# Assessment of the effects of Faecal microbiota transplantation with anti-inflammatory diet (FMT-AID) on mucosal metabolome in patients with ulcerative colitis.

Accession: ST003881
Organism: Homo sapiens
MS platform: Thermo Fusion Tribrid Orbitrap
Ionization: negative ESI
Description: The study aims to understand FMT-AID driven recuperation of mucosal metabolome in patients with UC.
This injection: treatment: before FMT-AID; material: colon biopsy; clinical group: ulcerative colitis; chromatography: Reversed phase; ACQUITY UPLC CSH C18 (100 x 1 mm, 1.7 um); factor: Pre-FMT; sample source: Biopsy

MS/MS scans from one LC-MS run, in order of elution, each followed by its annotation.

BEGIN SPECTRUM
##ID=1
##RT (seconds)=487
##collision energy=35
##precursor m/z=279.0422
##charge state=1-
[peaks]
58.9958(10000) C2H3S-
63.9572(1266)
75.9591(1593)
78.8925(1221)
93.9908(5356) C2HNNaO2- loss of C8H11NO2S
95.0757(1301)
100.9334(1864)
140.0538(5259) C7H10NS- loss of C3H2NNaO4
159.8144(1277)
164.8889(1246)
167.9725(1379) C4H3NNaO3S- loss of C6H9NO
184.0437(8296) C8H10NO2S- loss of C2H2NNaO2
210.0251(1370)
211.0540(6851) C9H11N2O2S- loss of CHNaO2
232.1167(1339)
END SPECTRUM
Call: Composition C10H12N2NaO4S-; not identified further. Class: Carboxylic acids and derivatives. This ion alone may not settle the call. Confidence 0.96.

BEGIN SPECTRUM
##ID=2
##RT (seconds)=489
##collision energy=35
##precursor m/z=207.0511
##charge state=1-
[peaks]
57.0086(1099)
57.0321(1087)
58.9150(1137)
59.0136(4871) C2H3O2- loss of C5H8O5
62.0048(1068)
64.0815(1188)
71.0137(2732) C3H3O2- loss of C4H8O5
73.0292(10000) C3H5O2- loss of C4H6O5
75.0029(1305)
75.0085(8706) C2H3O3- loss of C5H8O4
78.9590(1326)
93.0343(1901) C6H5O- loss of CH6O6
101.0242(2825) C4H5O3- loss of C3H6O4
101.9407(1937)
118.9928(2250)
131.8595(1163)
135.0295(9443) C4H7O5- loss of C3H4O2
161.0453(7324) C6H9O5- loss of CH2O2
END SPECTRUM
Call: Composition C7H11O7-; not identified further. Confidence 1.00.

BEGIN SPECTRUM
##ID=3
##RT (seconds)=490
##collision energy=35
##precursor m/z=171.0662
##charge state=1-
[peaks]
52.9469(338)
70.9831(312)
75.9866(323)
79.9571(949)
101.9815(360)
127.0762(10000) C7H11O2- loss of CO2
171.0662(1105) precursor
END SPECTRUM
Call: Ion C8H11O4-, likely [M-H]- of C8H12O4; structure open. Confidence 0.99.
Structure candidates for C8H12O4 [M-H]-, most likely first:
1,4-Cyclohexanedicarboxylic acid, O=C(O)C1CCC(C(=O)O)CC1 0.21
something else 0.79

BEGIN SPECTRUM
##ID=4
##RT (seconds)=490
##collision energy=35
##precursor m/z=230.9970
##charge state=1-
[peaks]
79.9570(825)
81.0342(427) C5H5O- loss of C3H2O5S
83.0499(1395) C5H7O- loss of C3O5S
92.0265(2861) C6H4O-•
96.9598(845) HO4S- loss of C8H6O2
136.0162(1674) C7H4O3-•
140.9602(911)
151.0397(10000) C8H7O3- loss of SO3
156.9552(1263)
184.9500(1500)
230.9960(582) precursor
END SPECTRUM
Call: Ion C8H7O6S-, likely [M-H]- of C8H8O6S; structure open. Confidence 0.98.
Structure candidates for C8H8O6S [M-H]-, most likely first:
methyl-4-hydroxybenzoate O-sulfate, COC(=O)c1ccc(OS(=O)(=O)O)cc1 0.27
Vanillin-4-sulfate, COc1cc(C=O)ccc1OS(=O)(=O)O 0.04
COC(=O)c1cccc(OS(=O)(=O)O)c1 (in silico) 0.04
something else 0.65

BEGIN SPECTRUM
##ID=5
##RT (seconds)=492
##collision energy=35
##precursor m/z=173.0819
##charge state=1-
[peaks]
53.9592(425)
62.0020(393)
66.0058(424)
79.9569(503)
84.1012(385)
93.0343(6816) C6H5O- loss of C2H8O3
111.0815(899) C7H11O- loss of CH2O3
129.0918(10000) C7H13O2- loss of CO2
173.0815(3911) precursor
END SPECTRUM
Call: Composition C8H13O4-; not identified further. Confidence 0.99.
